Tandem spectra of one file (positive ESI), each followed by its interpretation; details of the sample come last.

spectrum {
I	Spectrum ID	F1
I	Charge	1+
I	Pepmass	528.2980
#1 412.3206: 999 (C24H46NO2S+)
#2 510.2872: 995 (C27H44NO6S+ (H2O lost))
#3 353.1777: 512
#4 430.3326: 508
#5 528.2993: 340 (precursor)
#6 413.3238: 311
#7 511.2908: 273
#8 161.1313: 248 (C12H17+)
#9 255.2102: 243 (C19H27+)
#10 354.1829: 148
}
Ion C27H46NO7S+, likely [M+H]+ of C27H45NO7S; structure open. Observed at 4.3 min.

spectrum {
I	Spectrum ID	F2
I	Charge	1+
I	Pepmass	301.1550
#1 180.1012: 999 (C10H14NO2+)
#2 138.0901: 172 (C8H12NO+)
#3 120.0812: 148
#4 124.0739: 140 (C7H10NO+)
#5 122.0589: 120 (C7H8NO+)
#6 134.0964: 106 (C9H12N+)
#7 136.0757: 104
#8 123.0799: 91
#9 150.0911: 87 (C9H12NO+)
#10 139.0037: 84
}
The ion is C17H21N2O3+. Observed at 4.4 min.

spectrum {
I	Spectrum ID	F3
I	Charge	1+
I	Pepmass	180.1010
#1 120.0800: 999 (C8H10N+ (C2H4O2 lost))
#2 121.0875: 786 (C8H11N+•)
#3 180.1009: 225 (precursor)
#4 106.0635: 146 (C7H8N+ (C3H6O2 lost))
#5 123.0788: 140
#6 134.0954: 109 (C9H12N+ (CH2O2 lost))
#7 138.0914: 99
#8 162.0905: 76 (C10H12NO+ (H2O lost))
#9 110.0947: 58 (C7H12N+ (C3H2O2 lost))
#10 91.0513: 50
}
The ion is C10H14NO2+. Observed at 4.7 min.

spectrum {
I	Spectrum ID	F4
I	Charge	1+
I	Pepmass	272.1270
#1 201.0537: 999 (C12H9O3+ (piece *C(=O)C=CC=Cc1ccc2c(c1)OCO2))
#2 135.0430: 558 (C8H7O2+)
#3 115.0532: 326 (C9H7+)
#4 143.0479: 278 (C10H7O+)
#5 171.0432: 272 (C11H7O2+)
#6 202.0564: 119
#7 173.0588: 115 (C11H9O2+ (piece *C=CC=Cc1ccc2c(c1)OCO2))
#8 272.1273: 106 (precursor)
#9 159.0429: 63 (C10H7O2+)
#10 136.0461: 50
}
Putatively Piperyline (C16H17NO3, [M+H]+): c1(C=CC=CC(=O)N2CCCC2)ccc2c(c1)OCO2. Observed at 5.6 min.

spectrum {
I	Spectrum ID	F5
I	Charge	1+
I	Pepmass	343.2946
#1 240.2312: 999 (C15H30NO+)
#2 209.0779: 158
#3 241.2339: 114
#4 123.0782: 104
#5 95.0853: 98 (C7H11+)
#6 139.0054: 85
#7 109.1008: 78 (C8H13+)
#8 123.0412: 65
#9 123.1163: 64 (C9H15+)
#10 121.1027: 63
}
The ion is C19H39N2O3+. Observed at 5.7 min.

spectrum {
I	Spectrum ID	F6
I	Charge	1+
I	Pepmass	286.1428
#1 201.0536: 999 (C12H9O3+ (piece *C(=O)C=CC=Cc1ccc2c(c1)OCO2))
#2 135.0429: 351 (C8H7O2+)
#3 143.0480: 305 (C10H7O+)
#4 171.0430: 288 (C11H7O2+)
#5 115.0531: 282 (C9H7+)
#6 202.0570: 117
#7 173.0585: 101 (C11H9O2+ (piece *C=CC=Cc1ccc2c(c1)OCO2))
#8 286.1427: 90 (precursor)
#9 159.0430: 75 (C10H7O2+)
#10 151.0978: 44
}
Piperine, C17H19NO3, [M+H]+, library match (level 2). SMILES O=C(C=CC=Cc1ccc2c(c1)OCO2)N1CCCCC1. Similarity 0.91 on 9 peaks. Observed at 6.0 min.

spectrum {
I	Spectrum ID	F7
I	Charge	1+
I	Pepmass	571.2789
#1 286.1429: 999 (C17H20NO3+)
#2 201.0537: 322 (C12H9O3+)
#3 287.1463: 190
#4 202.0571: 37
#5 135.0428: 31
#6 288.1491: 21
#7 112.0744: 10
}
The ion is C34H39N2O6+. Class: Benzodioxoles. Observed at 6.0 min.

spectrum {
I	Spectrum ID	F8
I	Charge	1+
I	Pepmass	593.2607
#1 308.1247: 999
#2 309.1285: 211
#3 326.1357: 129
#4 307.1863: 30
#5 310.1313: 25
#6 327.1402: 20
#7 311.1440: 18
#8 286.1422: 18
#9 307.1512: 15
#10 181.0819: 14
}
The ion is C34H38N2NaO6+. Observed at 6.0 min.

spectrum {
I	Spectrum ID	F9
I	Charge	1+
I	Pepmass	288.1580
#1 201.0535: 999 (C12H9O3+ (C5H13N lost))
#2 135.0428: 859 (C8H7O2+)
#3 115.0535: 312 (C9H7+)
#4 171.0442: 257
#5 143.0493: 173
#6 173.0573: 121
#7 202.0577: 102
#8 286.1439: 85
#9 113.0584: 76 (C6H9O2+)
#10 116.0560: 76
}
The ion is C17H22NO3+. Observed at 6.2 min.

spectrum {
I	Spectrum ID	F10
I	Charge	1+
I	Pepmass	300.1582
#1 169.0638: 999 (C12H9O+)
#2 141.0686: 926 (C11H9+)
#3 131.0480: 412 (C9H7O+)
#4 227.0702: 369
#5 197.0595: 345
#6 199.0751: 279 (C13H11O2+)
#7 103.0535: 174 (C8H7+)
#8 135.0426: 148 (C8H7O2+)
#9 159.0422: 130 (C10H7O2+)
#10 201.0894: 117 (C13H13O2+ (C5H9NO lost))
}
The ion is C18H22NO3+. Observed at 6.3 min.

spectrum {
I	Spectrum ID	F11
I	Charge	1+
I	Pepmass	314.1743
#1 169.0636: 999 (C12H9O+)
#2 131.0478: 942 (C9H7O+)
#3 141.0687: 694 (C11H9+)
#4 227.0690: 447 (C14H11O3+ (C5H13N lost))
#5 197.0588: 279 (C13H9O2+)
#6 161.0583: 237 (C10H9O2+)
#7 103.0529: 229 (C8H7+)
#8 199.0743: 226 (C13H11O2+)
#9 138.0903: 205 (C8H12NO+)
#10 170.0666: 148
}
The ion is C19H24NO3+. Observed at 6.5 min.

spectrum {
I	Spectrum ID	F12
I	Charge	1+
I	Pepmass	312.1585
#1 169.0638: 999 (C12H9O+)
#2 141.0687: 689 (C11H9+)
#3 227.0692: 417 (C14H11O3+ (C5H11N lost))
#4 197.0586: 254 (C13H9O2+)
#5 199.0743: 197 (C13H11O2+)
#6 131.0479: 178 (C9H7O+)
#7 170.0671: 116
#8 142.0721: 80
#9 103.0532: 59 (C8H7+)
#10 112.0746: 56 (C6H10NO+)
}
The ion is C19H22NO3+. Class: Benzodioxoles. Observed at 6.5 min.

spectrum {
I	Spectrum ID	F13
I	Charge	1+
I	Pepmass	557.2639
#1 472.1740: 999 (C28H26NO6+ (C5H11N lost))
#2 373.1068: 691
#3 178.0842: 582 (C10H12NO2+)
#4 486.1904: 482
#5 201.0529: 452 (C12H9O3+)
#6 324.1228: 432 (C22H16N2O+•)
#7 401.1008: 429 (C24H17O6+)
#8 296.1270: 408 (C18H18NO3+)
#9 444.1781: 406 (C27H26NO5+)
#10 473.1748: 387
}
Ion C33H37N2O6+, likely [M+H]+ of C33H36N2O6; structure open. Observed at 6.7 min.

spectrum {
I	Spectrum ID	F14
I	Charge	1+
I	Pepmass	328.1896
#1 131.0480: 999 (C9H7O+)
#2 161.0582: 269 (C10H9O2+)
#3 103.0529: 250 (C8H7+)
#4 132.0514: 109
#5 135.0433: 66 (C8H7O2+)
#6 167.1294: 62
#7 152.1064: 47 (C9H14NO+)
#8 162.0622: 26
#9 328.1896: 24 (precursor)
#10 187.0745: 24
}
The ion is C20H26NO3+. Observed at 6.8 min.

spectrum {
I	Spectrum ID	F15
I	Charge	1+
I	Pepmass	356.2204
#1 135.0430: 999 (C8H7O2+)
#2 135.1157: 326 (C10H15+)
#3 255.1372: 285 (C17H19O2+)
#4 133.0990: 240
#5 91.0542: 139 (C7H7+)
#6 109.0985: 129
#7 121.0993: 118 (C9H13+)
#8 234.1813: 111
#9 136.0490: 105
#10 123.0789: 105
}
The ion is C22H30NO3+. Class: Benzodioxoles. Observed at 6.9 min.

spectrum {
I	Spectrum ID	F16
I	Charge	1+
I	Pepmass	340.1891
#1 131.0478: 999 (C9H7O+)
#2 112.0743: 832 (C6H10NO+)
#3 179.1292: 522 (C11H17NO+•)
#4 161.0588: 397 (C10H9O2+)
#5 164.1057: 357 (C10H14NO+)
#6 135.0431: 295 (C8H7O2+)
#7 340.1892: 288 (precursor)
#8 138.0901: 285 (C8H12NO+)
#9 103.0533: 264 (C8H7+)
#10 187.0732: 179 (C12H11O2+)
}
The ion is C21H26NO3+. Observed at 7.0 min.

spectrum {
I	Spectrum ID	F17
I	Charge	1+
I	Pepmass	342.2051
#1 135.0429: 999 (C8H7O2+)
#2 131.0480: 377 (C9H7O+)
#3 342.2033: 249 (precursor)
#4 161.0585: 227 (C10H9O2+ (piece *CC=Cc1ccc2c(c1)OCO2))
#5 112.0747: 182 (C6H10NO+ (piece *C(=O)N1CCCCC1))
#6 229.1214: 128 (C15H17O2+ (piece *C=CCCCCC=Cc1ccc2c(c1)OCO2))
#7 138.0901: 104 (C8H12NO+ (piece *C=CC(=O)N1CCCCC1))
#8 136.0464: 77
#9 86.0958: 75 (C5H12N+ (piece *N1CCCCC1))
#10 103.0529: 73 (C8H7+)
}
[M+H]+, C21H27NO3, C(=CCCCCC=CC(=O)N1CCCCC1)c1ccc2c(c1)OCO2, Pipernonaline [level 2]. Observed at 7.1 min.

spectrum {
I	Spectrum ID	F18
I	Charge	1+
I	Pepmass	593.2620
#1 593.2607: 999 (precursor)
#2 308.1257: 559 (C19H18NO3+)
#3 301.1542: 420
#4 180.1010: 141 (C10H14NO2+)
#5 309.1296: 80
#6 302.1556: 58
#7 326.1336: 57 (C17H21NNaO4+)
#8 123.0411: 53
#9 123.0802: 47
#10 299.1378: 47
}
The ion is C34H38N2NaO6+. Another ion of the same compound would help confirm this. Observed at 7.2 min.

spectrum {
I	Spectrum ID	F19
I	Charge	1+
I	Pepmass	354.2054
#1 135.0429: 999 (C8H7O2+)
#2 131.0482: 182 (C9H7O+)
#3 354.2059: 151 (precursor)
#4 98.0589: 133 (C5H8NO+)
#5 136.0466: 80
#6 161.0587: 71 (C10H9O2+)
#7 103.0531: 55 (C8H7+)
#8 157.0644: 54 (C11H9O+)
#9 187.0747: 54 (C12H11O2+)
#10 185.0961: 48
}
The ion is C22H28NO3+. Class: Benzodioxoles. Observed at 7.3 min.

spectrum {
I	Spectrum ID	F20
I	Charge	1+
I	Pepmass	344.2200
#1 135.0429: 999 (C8H7O2+)
#2 344.2208: 284 (precursor)
#3 112.0745: 114 (C6H10NO+ (piece *C(=O)N1CCCCC1))
#4 136.0457: 94
#5 222.1841: 67 (C14H24NO+ (piece *C=CCCCCCCC(=O)N1CCCCC1))
#6 86.0952: 59 (C5H12N+ (piece *N1CCCCC1))
#7 154.1229: 24
#8 131.0474: 18 (C9H7O+)
#9 69.0690: 17
#10 149.0576: 16
}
Putatively Piperolein B (C21H29NO3, [M+H]+): O=C(CCCCCCC=Cc1ccc2c(c1)OCO2)N1CCCCC1. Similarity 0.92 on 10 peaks. Observed at 7.3 min.

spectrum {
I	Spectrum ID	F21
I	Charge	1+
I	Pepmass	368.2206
#1 135.0431: 999 (C8H7O2+)
#2 131.0468: 135
#3 368.2233: 129 (precursor)
#4 161.0586: 77 (C10H9O2+)
#5 112.0756: 69 (C6H10NO+)
#6 136.0459: 63
#7 123.0794: 53
#8 109.1002: 51 (C8H13+)
#9 175.0741: 50 (C11H11O2+)
#10 133.1009: 48 (C10H13+)
}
The ion is C23H30NO3+. Class: Benzodioxoles. Observed at 7.6 min.

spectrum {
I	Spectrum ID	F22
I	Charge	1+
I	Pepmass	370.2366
#1 135.0429: 999 (C8H7O2+)
#2 131.0481: 360 (C9H7O+)
#3 112.0741: 265 (C6H10NO+)
#4 370.2363: 256 (precursor)
#5 161.0591: 191 (C10H9O2+)
#6 136.0453: 101
#7 86.0947: 93
#8 103.0531: 89 (C8H7+)
#9 154.1197: 67
#10 145.0634: 67 (C10H9O+)
}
Ion C23H32NO3+, likely [M+H]+ of C23H31NO3; structure open. Class: Benzodioxoles. Observed at 7.7 min.
Candidates for C23H31NO3 [M+H]+, with the chance of each: 0.15 O=C(CCC=CCCCCC=Cc1ccc2c(c1)OCO2)N1CCCCC1 (in silico); 0.85 none of these

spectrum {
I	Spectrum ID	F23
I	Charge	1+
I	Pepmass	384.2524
#1 135.0429: 999 (C8H7O2+)
#2 131.0479: 176 (C9H7O+)
#3 384.2532: 120 (precursor)
#4 161.0583: 117 (C10H9O2+)
#5 136.0464: 82
#6 187.0745: 58 (C12H11O2+)
#7 283.1668: 48 (C19H23O2+)
#8 175.0737: 44 (C11H11O2+)
#9 123.0430: 44
#10 149.0593: 38 (C9H9O2+)
}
Level 2: guineensine | C24H33NO3 | [M+H]+ | CC(C)CNC(=O)C=CC=CCCCCCCC=Cc1ccc2c(c1)OCO2 Chain isomers are possible. Observed at 7.9 min.

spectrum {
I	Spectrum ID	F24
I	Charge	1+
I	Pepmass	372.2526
#1 135.0428: 999 (C8H7O2+)
#2 372.2519: 401 (precursor)
#3 86.0958: 107 (C5H12N+)
#4 112.0748: 104 (C6H10NO+)
#5 136.0470: 83
#6 250.2154: 61 (C16H28NO+)
#7 98.0949: 53 (C6H12N+)
#8 154.1210: 42 (C9H16NO+)
#9 131.0481: 25 (C9H7O+)
#10 84.0804: 24 (C5H10N+)
}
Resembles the [M+H]+ spectrum of Piperolein B (O=C(CCCCCCC=Cc1ccc2c(c1)OCO2)N1CCCCC1, m/z 344.2220); the precursor differs by +C2H4. Likely C23H33NO3, observed as [M+H]+. The formula is firmer than the structure. Observed at 8.0 min.

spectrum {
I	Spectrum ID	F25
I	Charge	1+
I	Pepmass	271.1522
#1 123.0794: 999
#2 137.0943: 381 (C9H13O+)
#3 121.1002: 360 (C9H13+)
#4 109.0637: 278 (C7H9O+)
#5 95.0842: 268 (C7H11+)
#6 153.0902: 258 (C9H13O2+)
#7 135.0774: 245
#8 123.1178: 234
#9 139.0728: 231
#10 97.0644: 184 (C6H9O+)
}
The ion is C14H23O5+. Observed at 10.7 min.

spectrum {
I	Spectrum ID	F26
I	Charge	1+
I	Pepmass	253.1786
#1 137.0956: 999 (C9H13O+)
#2 123.0797: 616
#3 95.0843: 388 (C7H11+)
#4 121.0999: 326 (C9H13+)
#5 109.1014: 310
#6 139.0732: 277
#7 149.0959: 265 (C10H13O+)
#8 105.0694: 242 (C8H9+)
#9 107.0837: 231 (C8H11+)
#10 111.0790: 227 (C7H11O+)
}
Ion C15H25O3+, likely [M+H]+ of C15H24O3; structure open. Observed at 11.1 min.

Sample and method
Study organism: Homo sapiens
MS platform: maXis
This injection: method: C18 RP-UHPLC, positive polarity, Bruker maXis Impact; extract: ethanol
Study: CIAO C18-LC-MS/MS Positive Polarity
